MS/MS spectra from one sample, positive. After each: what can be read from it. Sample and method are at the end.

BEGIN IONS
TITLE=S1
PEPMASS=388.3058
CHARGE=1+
388.305 696 precursor
312.224 41
311.221 217 C18H31O4+ loss of C3H11NO
209.190 92 C14H25O+ loss of C7H17NO4
191.179 68 C14H23+ loss of C7H19NO5
144.102 141 C7H14NO2+
135.117 59 C10H15+
121.101 45 C9H13+
109.101 34
107.086 41 C8H11+
97.101 29
97.065 26
86.032 33
85.029 999 C4H5O2+
END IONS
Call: Level 3: CAR 14:0;O | C21H41NO5 | [M+H]+. It comes off at 297 s.

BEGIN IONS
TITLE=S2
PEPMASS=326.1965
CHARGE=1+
308.184 365 C17H26NO4+ loss of H2O
193.122 363 C12H17O2+ loss of C5H11NO3
175.112 109 C12H15O+ loss of C5H13NO4
165.126 204 C11H17O+ loss of C6H11NO4
147.117 380 C11H15+ loss of C6H13NO5
133.101 269 C10H13+ loss of C7H15NO5
119.085 82 C9H11+
116.070 999 C5H10NO2+
114.055 174 C5H8NO2+
109.064 105 C7H9O+
105.070 166 C8H9+
95.085 121 C7H11+
81.070 130 C6H9+
70.065 302 C4H8N+
END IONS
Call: Ion formula C17H28NO5+; adduct and structure open. Class: Carboxylic acids and derivatives. It comes off at 303 s.

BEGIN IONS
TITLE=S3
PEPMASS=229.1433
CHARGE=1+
193.122 219 C12H17O2+ loss of 2 H2O
147.117 999 C11H15+ loss of CH6O4
137.060 310
133.101 957 C10H13+ loss of C2H8O4
131.085 195 C10H11+ loss of C2H10O4
119.085 553 C9H11+ loss of C3H10O4
109.064 244 C7H9O+ loss of C5H12O3
107.085 197 C8H11+ loss of C4H10O4
105.069 795 C8H9+ loss of C4H12O4
95.085 307 C7H11+ loss of C5H10O4
95.049 209 C6H7O+ loss of C6H14O3
91.054 606 C7H7+ loss of C5H14O4
81.070 394 C6H9+ loss of C6H12O4
79.055 232
END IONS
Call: Ion C12H21O4+, likely [M+H]+ of C12H20O4; structure open. It comes off at 308 s.

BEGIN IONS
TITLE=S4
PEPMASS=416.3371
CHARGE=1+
416.337 999 precursor
414.321 66
340.257 76
339.252 228 C20H35O4+ loss of C3H11NO
255.159 44
237.221 91 C16H29O+ loss of C7H17NO4
219.211 57 C16H27+ loss of C7H19NO5
144.102 150 C7H14NO2+
135.116 63 C10H15+
123.118 38
121.102 40 C9H13+
113.095 44
86.032 58
85.029 959 C4H5O2+
END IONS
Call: Fragments are those of a acylcarnitine. Mass fits CAR 16:0;O, C23H45NO5, as [M+H]+. Only the carbons, unsaturation and extra oxygens of the chain are known. It comes off at 323 s.

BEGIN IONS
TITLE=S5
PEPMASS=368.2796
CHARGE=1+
368.279 310 precursor
366.139 35
189.162 77
163.148 37
147.117 60 C11H15+
144.102 173 C7H14NO2+
133.100 55 C10H13+
123.117 36
109.101 50 C8H13+
95.085 72 C7H11+
93.070 39
86.033 41
85.029 999 C4H5O2+
81.070 75 C6H9+
END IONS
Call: Ion formula C21H38NO4+; adduct and structure open. Class: Fatty Acyls. It comes off at 326 s.

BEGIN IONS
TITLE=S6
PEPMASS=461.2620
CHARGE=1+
461.262 724 precursor
459.331 96
365.210 115
364.211 408 C20H30NO5+ loss of C3H8NNaO
321.218 43 C21H30NaO+ loss of C2H8N2O5
253.140 44
252.137 100
251.136 999 C11H20N2NaO3+
250.142 55 C12H21NNaO3+
222.150 121
154.084 381 C6H13NNaO2+
138.053 500 C5H9NNaO2+
116.070 212 C5H10NO2+
109.102 59 C8H13+
END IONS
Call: Ion C23H38N2NaO6+, likely [M+Na]+ of C23H38N2O6; structure open. It comes off at 341 s.

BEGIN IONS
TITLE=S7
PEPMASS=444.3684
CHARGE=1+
444.368 999 precursor
367.285 147 C22H39O4+ loss of C3H11NO
283.188 38
269.175 40
265.253 48 C18H33O+ loss of C7H17NO4
144.102 128 C7H14NO2+
135.117 37 C10H15+
123.042 37
121.101 37 C9H13+
109.101 33
107.085 29
95.086 30
86.032 35
85.029 899 C4H5O2+
END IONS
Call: Lipid: CAR 18:0;O (C25H49NO5, [M+H]+). It comes off at 350 s.

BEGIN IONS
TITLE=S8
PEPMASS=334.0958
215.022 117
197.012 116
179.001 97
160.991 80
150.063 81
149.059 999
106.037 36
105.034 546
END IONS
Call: Not annotated. It comes off at 357 s.

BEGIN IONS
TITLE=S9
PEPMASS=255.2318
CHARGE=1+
163.148 507
149.132 832
135.117 919 C10H15+ loss of C6H16O2
121.101 840 C9H13+ loss of C7H18O2
109.101 400 C8H13+ loss of C8H18O2
107.086 855 C8H11+ loss of C8H20O2
97.101 565 C7H13+ loss of C9H18O2
97.065 820 C6H9O+ loss of C10H22O
95.086 995 C7H11+ loss of C9H20O2
93.070 999 C7H9+ loss of C9H22O2
83.086 616 C6H11+ loss of C10H20O2
81.071 750 C6H9+ loss of C10H22O2
79.055 428 C6H7+ loss of C10H24O2
69.070 611 C5H9+ loss of C11H22O2
END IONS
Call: Ion formula C16H31O2+; adduct and structure open. Class: Fatty Acyls. It comes off at 382 s.

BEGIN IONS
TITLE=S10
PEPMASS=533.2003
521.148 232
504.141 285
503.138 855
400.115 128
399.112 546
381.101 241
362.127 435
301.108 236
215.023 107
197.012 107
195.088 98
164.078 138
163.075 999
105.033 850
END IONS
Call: Not annotated. It comes off at 402 s.

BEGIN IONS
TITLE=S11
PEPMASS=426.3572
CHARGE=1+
426.357 999 precursor
419.171 162
399.110 315
355.214 181
337.203 569
323.077 178
215.023 608
197.010 486
179.002 509
163.075 550 C10H11O2+
160.992 391
144.101 159
105.034 747 C7H5O+
85.029 792 C4H5O2+
END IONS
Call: Level 3: CAR 18:1 | C25H47NO4 | [M+H]+. Double-bond position and branching are not determined. It comes off at 410 s.

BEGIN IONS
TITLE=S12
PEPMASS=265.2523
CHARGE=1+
247.242 354 C18H31+ loss of H2O
163.149 298 C12H19+ loss of C6H14O
149.132 436 C11H17+ loss of C7H16O
135.116 643 C10H15+ loss of C8H18O
121.101 683 C9H13+ loss of C9H20O
109.101 428 C8H13+ loss of C10H20O
107.086 730 C8H11+ loss of C10H22O
97.101 392 C7H13+ loss of C11H20O
95.086 999 C7H11+ loss of C11H22O
93.070 709 C7H9+ loss of C11H24O
83.086 496 C6H11+ loss of C12H22O
81.070 701 C6H9+ loss of C12H24O
79.054 407 C6H7+ loss of C12H26O
69.071 277 C5H9+ loss of C13H24O
END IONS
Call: Ion formula C18H33O+; adduct and structure open. It comes off at 426 s.

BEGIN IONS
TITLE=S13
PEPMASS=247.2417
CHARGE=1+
247.241 270 precursor
177.164 175 C13H21+ loss of C5H10
163.148 172 C12H19+ loss of C6H12
149.133 379 C11H17+ loss of C7H14
135.117 806 C10H15+ loss of C8H16
121.101 831 C9H13+ loss of C9H18
109.102 256 C8H13+ loss of C10H18
107.085 988 C8H11+ loss of C10H20
95.085 708 C7H11+ loss of C11H20
93.070 999 C7H9+ loss of C11H22
91.054 342 C7H7+ loss of C11H24
81.071 349
79.054 540 C6H7+ loss of C12H24
67.055 160
END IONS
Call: Ion formula C18H31+; adduct and structure open. It comes off at 427 s.

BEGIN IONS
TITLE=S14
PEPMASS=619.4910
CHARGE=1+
540.006 71
477.989 24
323.246 21
322.243 213
321.240 999 C18H34NaO3+
END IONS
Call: Ion formula C36H68NaO6+; adduct and structure open. It comes off at 437 s.

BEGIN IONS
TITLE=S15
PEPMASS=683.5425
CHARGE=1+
387.242 28
355.272 27
354.269 239
353.266 999 C19H38NaO4+
351.257 60
350.759 144
350.258 317
240.148 21
231.143 73
END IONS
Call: Ion formula C38H76NaO8+; adduct and structure open. It comes off at 470 s.

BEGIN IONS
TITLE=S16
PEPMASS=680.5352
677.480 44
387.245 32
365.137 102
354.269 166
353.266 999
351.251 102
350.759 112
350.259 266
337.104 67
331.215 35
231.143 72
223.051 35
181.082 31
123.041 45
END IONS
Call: Unassigned. It comes off at 473 s.

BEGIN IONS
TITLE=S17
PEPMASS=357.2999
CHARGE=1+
339.288 423 C21H39O3+ loss of H2O
265.252 637 C18H33O+ loss of C3H8O3
247.242 639 C18H31+ loss of C3H10O4
163.148 213 C12H19+ loss of C9H22O4
149.132 460 C11H17+
135.117 999 C10H15+
121.101 922 C9H13+
109.101 532 C8H13+
107.085 488 C8H11+
97.101 377 C7H13+
95.086 824 C7H11+
93.070 370 C7H9+
83.086 411 C6H11+
81.070 344 C6H9+
END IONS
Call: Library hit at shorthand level: MG 18:1 | C21H40O4 | [M+H]+. Double-bond position and branching are not determined. Belongs to monoacylglycerol. It comes off at 479 s.

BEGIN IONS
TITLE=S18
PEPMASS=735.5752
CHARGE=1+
381.289 27
380.285 244
379.282 999 C21H40NaO4+
377.276 32
376.775 103
376.273 190
339.220 24
244.151 32
END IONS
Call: Ion formula C42H80NaO8+; adduct and structure open. Class: Glycerolipids. It comes off at 481 s.

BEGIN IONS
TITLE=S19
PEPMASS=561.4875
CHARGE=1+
561.487 999 precursor
544.480 74
543.477 163 C36H63O3+ loss of H2O
477.393 67 C30H53O4+ loss of C6H12
419.388 68 C28H51O2+ loss of C8H14O2
405.372 123 C27H49O2+ loss of C9H16O2
391.357 66 C26H47O2+ loss of C10H18O2
321.277 84
307.263 107 C20H35O2+
293.246 96
123.117 64 C9H15+
109.101 87 C8H13+
95.086 103 C7H11+
81.070 65 C6H9+
END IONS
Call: Ion formula C36H65O4+; adduct and structure open. Class: Fatty Acyls. It comes off at 482 s.

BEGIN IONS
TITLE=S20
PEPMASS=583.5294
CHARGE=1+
299.258 227 C18H35O3+
283.261 355
266.256 211
265.252 999 C18H33O+
248.244 198
247.242 665 C18H31+
181.160 142
167.143 135 C11H19O+
163.148 197 C12H19+
153.128 142 C10H17O+
149.133 188 C11H17+
139.112 152 C9H15O+
135.116 293 C10H15+
121.101 194 C9H13+
END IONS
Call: Ion C36H71O5+, likely [M+H]+ of C36H70O5; structure open. Class: Fatty Acyls. It comes off at 621 s.
Candidates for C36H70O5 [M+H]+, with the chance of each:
  0.16 12-(12-hydroxyoctadecanoyloxy)octadecanoic acid, CCCCCCC(O)CCCCCCCCCCC(=O)OC(CCCCCC)CCCCCCCCCCC(=O)O
  0.05 12-(7-hydroxyoctadecanoyloxy)octadecanoic acid, CCCCCCCCCCCC(O)CCCCCC(=O)OC(CCCCCC)CCCCCCCCCCC(=O)O
  0.03 8-hydroxyoctadecanoyl 8-hydroxyoctadecanoate, CCCCCCCCCCC(O)CCCCCCC(=O)OC(=O)CCCCCCC(O)CCCCCCCCCC
  0.76 something else

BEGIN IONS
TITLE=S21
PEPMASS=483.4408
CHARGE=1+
266.255 229
265.252 999 C18H33O+
247.243 353 C18H31+
219.196 393
209.078 229
201.185 881 C12H25O2+
149.134 325
135.117 460 C10H15+
123.041 276
121.101 317 C9H13+
111.116 238 C8H15+
109.101 278 C8H13+
97.064 282 C6H9O+
95.086 460 C7H11+
END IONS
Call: Ion C30H59O4+, likely [M+H]+ of C30H58O4; structure open. Class: Fatty Acyls. It comes off at 627 s.
Candidates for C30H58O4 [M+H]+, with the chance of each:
  0.16 10-dodecanoyloxyoctadecanoic acid, CCCCCCCCCCCC(=O)OC(CCCCCCCC)CCCCCCCCC(=O)O
  0.08 12-dodecanoyloxyoctadecanoic acid, CCCCCCCCCCCC(=O)OC(CCCCCC)CCCCCCCCCCC(=O)O
  0.04 11-dodecanoyloxyoctadecanoic acid, CCCCCCCCCCCC(=O)OC(CCCCCCC)CCCCCCCCCC(=O)O
  0.04 FAHFA 30:0, CCCCCCCCCCCC(=O)OC(CCCCCCCCC)CCCCCCCC(=O)O
  0.03 13-dodecanoyloxyoctadecanoic acid, CCCCCCCCCCCC(=O)OC(CCCCC)CCCCCCCCCCCC(=O)O
  0.65 something else

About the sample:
Species: Homo sapiens
Acquired on: maXis
Sample: material: infant stool; clinical group: preterm infant; method: C18 RP-UHPLC, positive mode, Bruker maXis
Project: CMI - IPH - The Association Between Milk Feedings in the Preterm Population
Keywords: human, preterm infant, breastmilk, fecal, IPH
